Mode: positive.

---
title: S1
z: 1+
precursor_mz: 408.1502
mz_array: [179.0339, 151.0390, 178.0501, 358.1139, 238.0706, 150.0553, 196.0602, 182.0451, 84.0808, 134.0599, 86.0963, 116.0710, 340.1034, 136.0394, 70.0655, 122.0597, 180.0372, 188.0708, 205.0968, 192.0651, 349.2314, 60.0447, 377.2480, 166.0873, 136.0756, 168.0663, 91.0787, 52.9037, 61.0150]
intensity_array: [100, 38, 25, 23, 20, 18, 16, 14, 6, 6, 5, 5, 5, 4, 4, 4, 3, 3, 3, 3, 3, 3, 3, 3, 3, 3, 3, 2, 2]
Ion C16H26NO11+, likely [M+H]+ of C16H25NO11; structure open. Class: Organooxygen compounds. Estimated probability 0.90. RT 0.9 min.
Peak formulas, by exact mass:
m/z 358.1139 C15H20NO9+
m/z 340.1034 C15H18NO8+
m/z 196.0602 C9H10NO4+
m/z 182.0451 C8H8NO4+
m/z 179.0339 C9H7O4+
m/z 178.0501 C9H8NO3+
m/z 151.0390 C8H7O3+
m/z 150.0553 C8H8NO2+
m/z 136.0394 C7H6NO2+
m/z 134.0599 C8H8NO+
m/z 116.0710 C5H10NO2+
m/z 86.0963 C5H12N+
m/z 84.0808 C5H10N+
m/z 70.0655 C4H8N+
Ranked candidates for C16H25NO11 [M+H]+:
8% COC1(C(=O)O)CC(O)C(NC(C)=O)C(C(OC(C)=O)C(O)COC(C)=O)O1 (in silico)
4% COC1(C(=O)O)CC(OC(C)=O)C(NC(C)=O)C(C(O)C(O)COC(C)=O)O1
88% other

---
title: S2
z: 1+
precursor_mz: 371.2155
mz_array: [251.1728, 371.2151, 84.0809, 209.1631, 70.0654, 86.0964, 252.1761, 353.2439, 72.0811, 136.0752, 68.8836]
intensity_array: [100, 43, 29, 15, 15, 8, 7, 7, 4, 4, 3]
Ion C16H32N2NaO6+, likely [M+Na]+ of C16H32N2O6; structure open. Estimated probability 0.96. RT 0.9 min.
Peak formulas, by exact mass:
m/z 371.2151 precursor
m/z 251.1728 C12H24N2NaO2+
m/z 209.1631 C10H22N2NaO+
m/z 86.0964 C5H12N+
m/z 84.0809 C5H10N+
m/z 70.0654 C4H8N+

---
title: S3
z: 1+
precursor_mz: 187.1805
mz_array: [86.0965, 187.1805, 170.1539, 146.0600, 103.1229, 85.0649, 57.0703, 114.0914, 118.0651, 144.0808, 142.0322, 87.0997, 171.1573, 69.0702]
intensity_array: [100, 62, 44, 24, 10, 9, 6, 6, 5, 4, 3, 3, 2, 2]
Composition C10H23N2O+; not identified further. Class: Carboximidic acids and derivatives. Estimated probability 1.00. RT 0.9 min.
Peak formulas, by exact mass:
m/z 187.1805 precursor
m/z 170.1539 C10H20NO+
m/z 114.0914 C6H12NO+
m/z 103.1229 C5H15N2+
m/z 86.0965 C5H12N+
m/z 85.0649 C5H9O+
m/z 57.0703 C4H9+

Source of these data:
Species: Homo sapiens
MS platform: Q Exactive
Method: C18 RP UHPLC positive, Q Exactive
Material: stool
Treatment: stored dry (no buffer)
Dataset: Neurogerm Core buffer-stored samples.
Keywords: GNPS, Metabolomics, Stool, Feces, Buffered, Optimization
